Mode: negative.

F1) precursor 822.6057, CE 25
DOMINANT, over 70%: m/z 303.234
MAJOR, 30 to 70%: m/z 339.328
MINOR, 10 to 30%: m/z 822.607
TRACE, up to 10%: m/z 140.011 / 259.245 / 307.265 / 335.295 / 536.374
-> Fragments are those of a phosphatidylethanolamine. Mass fits PE 20:4_22:0, C47H86NO8P, as [M-H]-. RT 13.1 min.

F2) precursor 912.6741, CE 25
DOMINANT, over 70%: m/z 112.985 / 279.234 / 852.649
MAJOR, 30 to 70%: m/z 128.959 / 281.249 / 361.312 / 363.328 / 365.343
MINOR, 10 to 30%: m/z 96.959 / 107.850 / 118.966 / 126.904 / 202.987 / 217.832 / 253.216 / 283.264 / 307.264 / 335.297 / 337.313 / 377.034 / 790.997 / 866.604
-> PC 42:3, C50H94NO8P, [M+HCOO]-; phosphatidylcholine by its class-specific fragments. Sum composition; the individual chains are not resolved. RT 13.2 min.

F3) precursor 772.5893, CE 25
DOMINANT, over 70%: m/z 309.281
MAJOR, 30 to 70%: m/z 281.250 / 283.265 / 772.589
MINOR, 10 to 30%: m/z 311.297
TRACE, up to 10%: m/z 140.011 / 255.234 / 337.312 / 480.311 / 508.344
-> Lipid: PE 38:1 (C43H84NO8P, [M-H]-). Only the total of carbons and double bonds is known. RT 13.1 min.

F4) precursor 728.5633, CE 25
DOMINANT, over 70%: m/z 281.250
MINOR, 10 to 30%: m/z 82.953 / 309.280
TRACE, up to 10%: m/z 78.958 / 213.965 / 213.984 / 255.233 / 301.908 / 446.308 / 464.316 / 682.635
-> C41H79NO7P-; most likely C41H80NO7P as [M-H]-. No structure assigned. Likely class: Glycerophospholipids. Confidence 0.96. RT 13.2 min.

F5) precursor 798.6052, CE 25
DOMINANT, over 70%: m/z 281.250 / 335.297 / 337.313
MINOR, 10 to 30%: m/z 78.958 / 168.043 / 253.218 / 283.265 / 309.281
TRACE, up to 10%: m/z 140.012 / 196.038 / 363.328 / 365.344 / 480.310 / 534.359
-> [M-H]- of PE 40:2, C45H86NO8P (rule-based lipid annotation). RT 13.2 min.

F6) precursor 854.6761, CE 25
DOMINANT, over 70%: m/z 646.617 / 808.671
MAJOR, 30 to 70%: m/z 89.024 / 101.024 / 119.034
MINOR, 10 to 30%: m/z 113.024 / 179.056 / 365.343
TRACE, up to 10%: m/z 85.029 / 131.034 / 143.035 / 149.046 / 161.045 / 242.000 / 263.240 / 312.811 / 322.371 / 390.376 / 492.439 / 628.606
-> Composition C49H92NO10-; not identified further. Confidence 1.00. RT 13.1 min.

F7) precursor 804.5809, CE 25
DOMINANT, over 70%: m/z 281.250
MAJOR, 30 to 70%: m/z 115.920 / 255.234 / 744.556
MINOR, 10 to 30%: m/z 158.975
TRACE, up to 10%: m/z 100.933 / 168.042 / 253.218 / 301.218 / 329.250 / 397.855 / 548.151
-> PC 16:0_18:1, C42H82NO8P, [M+HCOO]-; phosphatidylcholine by its class-specific fragments. RT 13.1 min.

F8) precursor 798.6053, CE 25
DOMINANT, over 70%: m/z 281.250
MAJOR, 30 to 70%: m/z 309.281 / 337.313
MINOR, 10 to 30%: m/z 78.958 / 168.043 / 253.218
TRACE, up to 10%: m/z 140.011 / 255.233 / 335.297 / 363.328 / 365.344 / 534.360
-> [M-H]- of PE 40:2, C45H86NO8P (rule-based lipid annotation). RT 13.1 min.

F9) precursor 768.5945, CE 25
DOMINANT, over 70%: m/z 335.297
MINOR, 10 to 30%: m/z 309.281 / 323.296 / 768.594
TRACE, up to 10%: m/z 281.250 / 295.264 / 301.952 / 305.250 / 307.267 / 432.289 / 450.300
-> C44H83NO7P-; most likely C44H84NO7P as [M-H]-. No structure assigned. Likely class: Glycerophospholipids. Confidence 0.98. RT 13.1 min.

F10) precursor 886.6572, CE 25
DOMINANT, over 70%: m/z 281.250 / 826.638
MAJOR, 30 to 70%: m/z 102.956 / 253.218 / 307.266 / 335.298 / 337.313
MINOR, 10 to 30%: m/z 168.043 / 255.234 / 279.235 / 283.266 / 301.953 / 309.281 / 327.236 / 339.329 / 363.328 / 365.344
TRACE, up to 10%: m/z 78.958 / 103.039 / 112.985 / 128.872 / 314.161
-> Fragments are those of a phosphatidylcholine. Mass fits PC 40:2, C48H92NO8P, as [M+HCOO]-. RT 13.2 min.

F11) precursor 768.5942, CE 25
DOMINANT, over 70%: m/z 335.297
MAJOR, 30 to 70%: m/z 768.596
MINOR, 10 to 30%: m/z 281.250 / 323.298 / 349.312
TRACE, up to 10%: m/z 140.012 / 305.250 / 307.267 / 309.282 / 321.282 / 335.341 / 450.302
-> C44H83NO7P-; most likely C44H84NO7P as [M-H]-. No structure assigned. Likely class: Glycerophospholipids. Confidence 0.98. RT 13.2 min.

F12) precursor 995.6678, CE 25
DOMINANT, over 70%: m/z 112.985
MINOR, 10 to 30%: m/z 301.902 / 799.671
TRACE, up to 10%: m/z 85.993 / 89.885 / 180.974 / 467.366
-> No confident match or formula. RT 13.1 min.

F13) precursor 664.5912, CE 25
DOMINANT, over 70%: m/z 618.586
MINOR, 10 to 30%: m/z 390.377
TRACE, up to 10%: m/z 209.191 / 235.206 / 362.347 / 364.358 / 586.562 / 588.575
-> Composition C41H78NO5-; not identified further. Likely class: Sphingolipids. Confidence 1.00. RT 13.1 min.

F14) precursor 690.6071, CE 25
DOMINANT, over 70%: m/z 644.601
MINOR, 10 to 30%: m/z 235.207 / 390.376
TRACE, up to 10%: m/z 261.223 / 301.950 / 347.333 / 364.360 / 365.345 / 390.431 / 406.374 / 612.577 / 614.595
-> Composition C43H80NO5-; not identified further. Confidence 1.00. RT 13.1 min.

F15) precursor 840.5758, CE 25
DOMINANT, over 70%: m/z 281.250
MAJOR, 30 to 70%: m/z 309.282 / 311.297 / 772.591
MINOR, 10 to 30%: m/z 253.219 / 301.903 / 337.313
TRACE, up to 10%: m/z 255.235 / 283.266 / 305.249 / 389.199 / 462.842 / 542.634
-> No confident match or formula. RT 13.1 min.

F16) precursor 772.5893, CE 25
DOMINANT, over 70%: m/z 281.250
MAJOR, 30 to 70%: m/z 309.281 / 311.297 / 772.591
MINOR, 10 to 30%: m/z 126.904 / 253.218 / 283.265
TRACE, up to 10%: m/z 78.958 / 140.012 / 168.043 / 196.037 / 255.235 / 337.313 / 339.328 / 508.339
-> PE 38:1, C43H84NO8P, [M-H]-; phosphatidylethanolamine by its class-specific fragments. Possibly an in-source product of F15. RT 13.2 min.

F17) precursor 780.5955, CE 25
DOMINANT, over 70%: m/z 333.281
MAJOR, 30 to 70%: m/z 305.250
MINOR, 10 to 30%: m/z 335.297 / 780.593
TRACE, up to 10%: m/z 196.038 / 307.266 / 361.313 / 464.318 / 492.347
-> Composition C45H83NO7P-; not identified further. Likely class: Glycerophospholipids. Confidence 0.97. RT 13.1 min.

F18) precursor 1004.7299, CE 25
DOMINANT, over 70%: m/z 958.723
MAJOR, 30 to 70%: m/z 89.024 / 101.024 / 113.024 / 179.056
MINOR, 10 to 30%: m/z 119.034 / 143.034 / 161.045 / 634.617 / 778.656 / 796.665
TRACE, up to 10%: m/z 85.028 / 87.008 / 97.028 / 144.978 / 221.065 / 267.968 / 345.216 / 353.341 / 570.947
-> Composition C54H102NO15-; not identified further. Likely class: Sphingolipids. Confidence 0.98. RT 13.2 min.

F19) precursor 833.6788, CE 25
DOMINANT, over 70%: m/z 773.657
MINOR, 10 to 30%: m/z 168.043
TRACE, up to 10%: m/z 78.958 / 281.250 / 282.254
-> SM 40:0;O2, C45H93N2O6P, [M+HCOO]-; sphingomyelin by its class-specific fragments. Only the total of carbons and double bonds is known. RT 13.1 min.

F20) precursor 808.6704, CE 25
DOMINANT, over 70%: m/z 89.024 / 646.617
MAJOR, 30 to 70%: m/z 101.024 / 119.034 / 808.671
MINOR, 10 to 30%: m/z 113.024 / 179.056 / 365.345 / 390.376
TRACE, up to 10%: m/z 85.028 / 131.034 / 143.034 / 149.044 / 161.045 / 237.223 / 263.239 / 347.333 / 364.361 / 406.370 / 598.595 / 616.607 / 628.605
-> Lipid HexCer 42:2;O2 (C48H91NO8, [M-H]-); chains and positions are not fixed. Confidence 0.92. RT 13.2 min.

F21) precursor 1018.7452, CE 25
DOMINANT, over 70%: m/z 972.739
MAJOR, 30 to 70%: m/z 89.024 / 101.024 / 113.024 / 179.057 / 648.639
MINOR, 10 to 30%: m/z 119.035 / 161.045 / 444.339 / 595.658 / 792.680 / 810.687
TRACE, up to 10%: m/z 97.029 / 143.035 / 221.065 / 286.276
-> Composition C55H104NO15-; not identified further. Likely class: Sphingolipids. Confidence 0.99. RT 13.1 min.

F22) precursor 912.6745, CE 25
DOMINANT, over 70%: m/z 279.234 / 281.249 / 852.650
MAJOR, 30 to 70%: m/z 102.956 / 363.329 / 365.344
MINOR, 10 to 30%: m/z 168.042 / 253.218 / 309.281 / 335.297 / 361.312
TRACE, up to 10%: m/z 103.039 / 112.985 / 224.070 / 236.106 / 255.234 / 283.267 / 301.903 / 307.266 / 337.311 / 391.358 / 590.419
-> [M+HCOO]- of PC 42:3, C50H94NO8P (rule-based lipid annotation). RT 13.0 min.

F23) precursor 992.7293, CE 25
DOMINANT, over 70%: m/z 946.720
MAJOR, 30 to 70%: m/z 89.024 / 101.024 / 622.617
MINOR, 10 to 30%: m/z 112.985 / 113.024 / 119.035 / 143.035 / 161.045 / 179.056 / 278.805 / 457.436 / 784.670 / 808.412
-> Composition C53H102NO15-; not identified further. Likely class: Sphingolipids. Confidence 0.98. RT 13.2 min.

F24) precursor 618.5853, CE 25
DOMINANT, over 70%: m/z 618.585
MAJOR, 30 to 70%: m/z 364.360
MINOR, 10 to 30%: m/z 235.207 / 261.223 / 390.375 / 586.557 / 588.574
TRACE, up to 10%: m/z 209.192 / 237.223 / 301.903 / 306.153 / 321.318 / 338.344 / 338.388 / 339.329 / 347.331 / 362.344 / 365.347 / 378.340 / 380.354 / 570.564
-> Composition C40H76NO3-; not identified further. Confidence 1.00. RT 13.1 min.

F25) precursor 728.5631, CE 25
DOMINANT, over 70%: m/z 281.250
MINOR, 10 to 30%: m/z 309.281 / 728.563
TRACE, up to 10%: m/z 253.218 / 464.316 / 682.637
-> Composition C41H79NO7P-; not identified further. Likely class: Glycerophospholipids. Confidence 1.00. RT 13.0 min.

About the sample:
Organism or sample type: Homo sapiens
MS platform: ABI Sciex 6600 TripleTOF
Preparation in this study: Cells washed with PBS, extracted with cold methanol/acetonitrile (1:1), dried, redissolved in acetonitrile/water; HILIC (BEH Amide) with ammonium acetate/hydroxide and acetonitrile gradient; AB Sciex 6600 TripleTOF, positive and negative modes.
Material: Cultured cells
Genotype: circLARP2 knockout
Strain: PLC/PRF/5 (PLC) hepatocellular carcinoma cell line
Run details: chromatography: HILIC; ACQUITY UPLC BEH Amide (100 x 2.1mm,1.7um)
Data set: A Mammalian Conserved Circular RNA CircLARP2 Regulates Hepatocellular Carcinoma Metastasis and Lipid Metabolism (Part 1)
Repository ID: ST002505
